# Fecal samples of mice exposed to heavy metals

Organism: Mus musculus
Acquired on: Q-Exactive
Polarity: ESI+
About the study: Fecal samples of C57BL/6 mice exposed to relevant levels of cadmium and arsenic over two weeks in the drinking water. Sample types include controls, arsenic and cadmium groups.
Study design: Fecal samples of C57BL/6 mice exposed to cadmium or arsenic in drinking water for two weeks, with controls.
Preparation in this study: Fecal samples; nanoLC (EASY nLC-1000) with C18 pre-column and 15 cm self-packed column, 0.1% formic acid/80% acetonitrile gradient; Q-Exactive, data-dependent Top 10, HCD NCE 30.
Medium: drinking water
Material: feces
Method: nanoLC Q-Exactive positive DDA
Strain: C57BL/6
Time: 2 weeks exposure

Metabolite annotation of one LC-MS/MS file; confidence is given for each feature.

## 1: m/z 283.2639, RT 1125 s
283.2641  842 = C18H35O2+ (precursor); 135.1174  453 = C10H15+; 121.1018  241 = C9H13+; 109.1018  604 = C8H13+; 101.0603  546 = C5H9O2+; 97.1016  415 = C7H13+; 97.0655  240 = C6H9O+; 95.0864  1000 = C7H11+
89.0604  726; 85.1021  350 = C6H13+; 83.0862  530 = C6H11+; 83.0499  234 = C5H7O+; 81.0707  607 = C6H9+; 71.0864  510 = C5H11+; 69.0708  697 = C5H9+; 67.0551  339 = C5H7+
57.0709  506 = C4H9+; 55.0551  261 = C4H7+
-> Composition C18H35O2+; not identified further.

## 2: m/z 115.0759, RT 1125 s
115.0759  155 = C6H11O2+ (precursor); 97.0656  335 = C6H9O+; 93.0373  200; 75.0269  235; 73.0656  208 = C4H9O+; 70.0660  189; 69.0708  1000 = C5H9+; 69.0345  40 = C4H5O+
57.0344  51 = C3H5O+; 55.0552  200 = C4H7+
-> Formula only (level 4): C6H10O2, [M+H]+.

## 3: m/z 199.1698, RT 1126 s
196.8924  61; 154.1227  74; 123.0809  99; 111.1176  670 = C8H15+; 107.0866  65 = C8H11+; 97.1020  96 = C7H13+; 85.0658  63 = C5H9O+; 83.0864  390 = C6H11+
71.0863  66 = C5H11+; 69.0707  1000 = C5H9+; 57.0710  127 = C4H9+; 55.0551  73 = C4H7+
-> Composition C12H23O2+; not identified further.

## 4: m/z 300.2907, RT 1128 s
289.1286  28; 283.2634  204 = C18H35O2+; 283.1763  273; 177.1129  184; 133.0864  614; 123.1168  26; 109.1018  50 = C8H13+; 97.1018  52 = C7H13+
95.0863  60 = C7H11+; 89.0604  1000; 83.0859  31; 81.0706  51 = C6H9+; 71.0865  38; 69.0709  34; 57.0709  34
-> Composition C18H38NO2+; not identified further.

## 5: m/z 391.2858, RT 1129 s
373.2737  84 = C24H37O3+; 355.2639  1000 = C24H35O2+; 337.2541  199 = C24H33O+; 309.2594  171 = C23H33+; 247.1709  171 = C16H23O2+; 227.1798  80 = C17H23+; 213.1642  149 = C16H21+; 211.1488  97 = C16H19+
199.1483  93 = C15H19+; 161.1332  83 = C12H17+; 159.1173  254 = C12H15+; 149.0238  633 = C8H5O3+; 147.1171  92 = C11H15+; 145.1019  161 = C11H13+; 105.0702  84 = C8H9+; 95.0859  99 = C7H11+
81.0709  99 = C6H9+; 71.0863  78 = C5H11+
-> Composition C24H39O4+; not identified further. Class: Steroids and steroid derivatives.

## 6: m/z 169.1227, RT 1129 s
161.9697  81; 151.1127  159 = C10H15O+; 141.0543  93; 123.1173  310 = C9H15+; 123.0808  529 = C8H11O+; 111.0445  185 = C6H7O2+; 109.1016  112 = C8H13+; 109.0655  1000 = C7H9O+
107.0861  472 = C8H11+; 95.0863  92 = C7H11+; 81.0708  328 = C6H9+; 57.0338  73 = C3H5O+
-> Composition C10H17O2+; not identified further.

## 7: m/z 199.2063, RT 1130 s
123.0810  267; 111.1174  885 = C8H15+; 99.0688  66; 97.1018  246 = C7H13+; 83.0862  325 = C6H11+; 81.0706  80 = C6H9+; 69.0708  1000 = C5H9+; 57.0709  111 = C4H9+
55.0551  95 = C4H7+; 51.9751  50
-> C13H27O+; most likely C13H26O as [M+H]+. No structure assigned.

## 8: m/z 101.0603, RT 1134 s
101.0602  389 = C5H9O2+ (precursor); 83.0500  1000 = C5H7O+; 70.9845  52; 60.0452  67; 59.0501  314 = C3H7O+; 56.9421  42; 55.0553  969 = C4H7+
-> C5H9O2+; most likely C5H8O2 as [M+H]+. No structure assigned. Class: Lactones.
Ranked candidates for C5H8O2 [M+H]+: 27% Gamma-Valerolactone, CC1CCC(=O)O1; 4% 4-ethyloxetan-2-one, CCC1CC(=O)O1; 4% 5-valerolactone, O=C1CCCCO1; 4% pent-2-enoic acid, CCC=CC(=O)O; 61% not listed

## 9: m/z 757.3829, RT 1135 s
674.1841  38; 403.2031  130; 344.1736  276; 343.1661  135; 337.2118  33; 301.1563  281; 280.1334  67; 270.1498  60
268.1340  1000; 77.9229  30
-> Unassigned.

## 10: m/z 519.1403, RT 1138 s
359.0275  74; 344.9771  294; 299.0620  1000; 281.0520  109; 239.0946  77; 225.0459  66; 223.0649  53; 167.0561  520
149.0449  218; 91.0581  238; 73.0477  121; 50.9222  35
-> Unassigned.

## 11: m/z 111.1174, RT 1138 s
93.0712  64; 91.0551  47; 69.0709  1000 = C5H9+; 55.0553  267 = C4H7+; 55.0190  42
-> Composition C8H15+; not identified further. May be an in-source fragment.

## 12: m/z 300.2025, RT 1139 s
283.2653  117; 283.1774  116 = C12H27O7+; 177.1135  113; 133.0865  679 = C6H13O3+ from *CCOCCOCCO; 131.1709  22; 109.1021  105 = C8H13+; 102.9439  22; 97.1021  52 = C7H13+
95.0866  146 = C7H11+; 89.0604  1000 = C4H9O2+ from *CCOCCO; 89.0392  22; 85.1021  34; 83.0865  28; 81.0707  50 = C6H9+; 79.0548  29; 71.0867  44 = C5H11+
69.0708  37; 57.0710  82 = C4H9+
-> C12H26O7, seen as [M+NH4]+; assigned to Hexaethylene glycol, OCCOCCOCCOCCOCCOCCO. Class: Organooxygen compounds.
Ranked candidates for C12H26O7 [M+NH4]+: 90% Hexaethylene glycol, OCCOCCOCCOCCOCCOCCO; 10% not listed

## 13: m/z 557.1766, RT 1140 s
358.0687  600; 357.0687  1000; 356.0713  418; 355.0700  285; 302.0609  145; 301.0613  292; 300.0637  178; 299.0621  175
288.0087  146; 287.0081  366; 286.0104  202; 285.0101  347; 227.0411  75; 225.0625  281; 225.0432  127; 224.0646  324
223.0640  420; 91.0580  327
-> No confident match or formula.

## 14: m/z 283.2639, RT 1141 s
283.2638  1000 = C18H35O2+ (precursor); 135.1172  333 = C10H15+; 121.1016  299 = C9H13+; 109.1021  450 = C8H13+; 107.0861  199 = C8H11+; 101.0604  392 = C5H9O2+; 97.1019  475 = C7H13+; 97.0654  242 = C6H9O+
95.0862  812 = C7H11+; 89.0606  618; 85.1019  211 = C6H13+; 83.0862  414 = C6H11+; 81.0708  541 = C6H9+; 71.0864  449 = C5H11+; 69.0707  651 = C5H9+; 67.0552  202 = C5H7+
57.0709  469 = C4H9+; 55.0552  202 = C4H7+
-> C18H35O2+; most likely C18H34O2 as [M+H]+. No structure assigned.

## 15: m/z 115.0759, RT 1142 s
115.0761  113 = C6H11O2+ (precursor); 97.0652  436 = C6H9O+; 93.0373  120; 75.0268  225; 73.0656  121 = C4H9O+; 70.0661  206; 69.0708  1000 = C5H9+; 59.0500  62 = C3H7O+
55.0552  84 = C4H7+
-> C6H11O2+ fits the precursor and fragments; [M+H]+ of C6H10O2. Structure not assigned.

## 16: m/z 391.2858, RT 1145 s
355.2639  1000 = C24H35O2+; 337.2534  121 = C24H33O+; 319.2469  79; 309.2584  103 = C23H33+; 273.1857  118 = C18H25O2+; 225.1630  67; 225.0437  103; 213.1647  92 = C16H21+
199.1489  126 = C15H19+; 159.1173  247 = C12H15+; 157.1012  63 = C12H13+; 149.1340  84 = C11H17+; 149.0237  834 = C8H5O3+; 147.1175  66 = C11H15+; 145.1026  83 = C11H13+; 133.1012  86 = C10H13+
107.0861  90 = C8H11+; 71.0863  111 = C5H11+
-> Composition C24H39O4+; not identified further. Class: Steroids and steroid derivatives.

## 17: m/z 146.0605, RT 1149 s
146.0605  1000 = C9H8NO+ (precursor); 123.9649  321; 122.8439  34; 118.0658  611 = C8H8N+
-> Composition C9H8NO+; not identified further.

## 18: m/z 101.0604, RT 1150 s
101.0604  442 = C5H9O2+ (precursor); 83.0499  949 = C5H7O+; 60.0456  76; 59.0502  382 = C3H7O+; 55.0553  1000 = C4H7+
-> C5H9O2+; most likely C5H8O2 as [M+H]+. No structure assigned. Class: Lactones.
Ranked candidates for C5H8O2 [M+H]+: 27% Gamma-Valerolactone, CC1CCC(=O)O1; 4% 4-ethyloxetan-2-one, CCC1CC(=O)O1; 4% 5-valerolactone, O=C1CCCCO1; 4% pent-2-enoic acid, CCC=CC(=O)O; 61% not listed

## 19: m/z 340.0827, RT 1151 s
340.0837  75 = C18H14NO6+ (precursor); 322.0720  1000 = C18H12NO5+; 312.0875  521 = C17H14NO5+; 289.2544  54; 250.0871  862 = C16H12NO2+; 223.0762  789 = C15H11O2+; 85.1020  96; 77.9652  47
71.0864  112; 57.0707  113
-> C18H14NO6+; most likely C18H13NO6 as [M+H]+. No structure assigned.
Ranked candidates for C18H13NO6 [M+H]+: 19% O=C(O)c1ccc2c(c1)C(=O)N(C(Cc1ccccc1)C(=O)O)C2=O; 10% 3,4-bis(4-hydroxyphenyl)-1H-pyrrole-2,5-dicarboxylic acid, O=C(O)c1[nH]c(C(=O)O)c(-c2ccc(O)cc2)c1-c1ccc(O)cc1; 71% not listed

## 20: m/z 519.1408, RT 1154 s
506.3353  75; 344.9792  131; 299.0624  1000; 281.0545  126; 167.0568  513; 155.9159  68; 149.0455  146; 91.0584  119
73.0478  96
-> Not annotated.

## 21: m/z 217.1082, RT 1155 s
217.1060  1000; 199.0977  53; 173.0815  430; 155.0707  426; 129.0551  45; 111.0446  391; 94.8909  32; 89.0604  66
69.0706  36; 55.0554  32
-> Unknown.

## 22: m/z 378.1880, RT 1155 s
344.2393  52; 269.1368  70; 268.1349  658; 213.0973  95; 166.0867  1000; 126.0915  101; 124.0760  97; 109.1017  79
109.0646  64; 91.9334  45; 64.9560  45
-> No annotation.

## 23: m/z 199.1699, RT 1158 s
134.9771  55; 111.1175  648 = C8H15+; 107.9821  45; 98.9416  45; 97.1017  52 = C7H13+; 83.0864  101 = C6H11+; 71.0502  62 = C4H7O+; 69.0708  1000 = C5H9+
57.0706  61 = C4H9+; 55.0552  103 = C4H7+; 55.0240  42
-> Composition C12H23O2+; not identified further.

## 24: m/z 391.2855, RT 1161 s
373.2765  112 = C24H37O3+; 355.2636  1000 = C24H35O2+; 337.2548  104 = C24H33O+; 309.2596  124 = C23H33+; 291.1965  124 = C18H27O3+; 273.1878  106; 268.8813  83; 213.1649  88 = C16H21+
159.1174  163 = C12H15+; 149.0235  678 = C8H5O3+; 149.0132  86; 147.1172  121 = C11H15+; 145.1019  144 = C11H13+; 133.1014  144 = C10H13+; 121.1015  104 = C9H13+; 109.1013  110 = C8H13+
107.0858  89 = C8H11+; 95.0863  89 = C7H11+
-> Composition C24H39O4+; not identified further. Class: Steroids and steroid derivatives.

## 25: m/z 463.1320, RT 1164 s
359.0294  29; 355.0725  114; 300.0643  55; 299.0626  1000; 285.0105  199; 281.0516  103; 227.0228  81; 225.0434  552
223.0642  646; 167.0556  166; 149.0456  71; 91.0581  178 = C4H11S+; 73.0477  99
-> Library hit: CC1CN(c2ccc(OC(F)(F)F)cc2)CC(C)N1S(=O)(=O)c1cccc2c1CC(C(=O)O)C2; C23H25F3N2O5S; [M+H-2H2O]+.

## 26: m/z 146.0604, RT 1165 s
146.0605  1000 = C9H8NO+ (precursor); 123.9650  440; 121.9670  46; 118.0656  626 = C8H8N+
-> Composition C9H8NO+; not identified further.

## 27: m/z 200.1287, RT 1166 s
200.1300  88 = C10H18NO3+ (precursor); 154.1231  151 = C9H16NO+; 128.9301  67; 112.1208  255; 111.1175  874 = C8H15+; 97.1021  84 = C7H13+; 70.0744  93; 69.0708  1000 = C5H9+
53.9396  51
-> Composition C10H18NO3+; not identified further.

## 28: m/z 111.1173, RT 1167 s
104.9368  63; 79.0285  62; 69.0708  1000 = C5H9+; 55.0554  211 = C4H7+; 52.0672  57
-> Composition C8H15+; not identified further.

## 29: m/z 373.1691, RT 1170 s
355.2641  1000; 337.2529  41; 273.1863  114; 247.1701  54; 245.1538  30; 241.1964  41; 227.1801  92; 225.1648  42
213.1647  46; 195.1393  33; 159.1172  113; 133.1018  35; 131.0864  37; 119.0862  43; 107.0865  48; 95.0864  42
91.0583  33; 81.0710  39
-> Unassigned.

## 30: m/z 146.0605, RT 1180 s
146.0606  1000 = C9H8NO+ (precursor); 123.9647  419; 118.0658  561 = C8H8N+; 91.0545  41 = C7H7+
-> Composition C9H8NO+; not identified further.
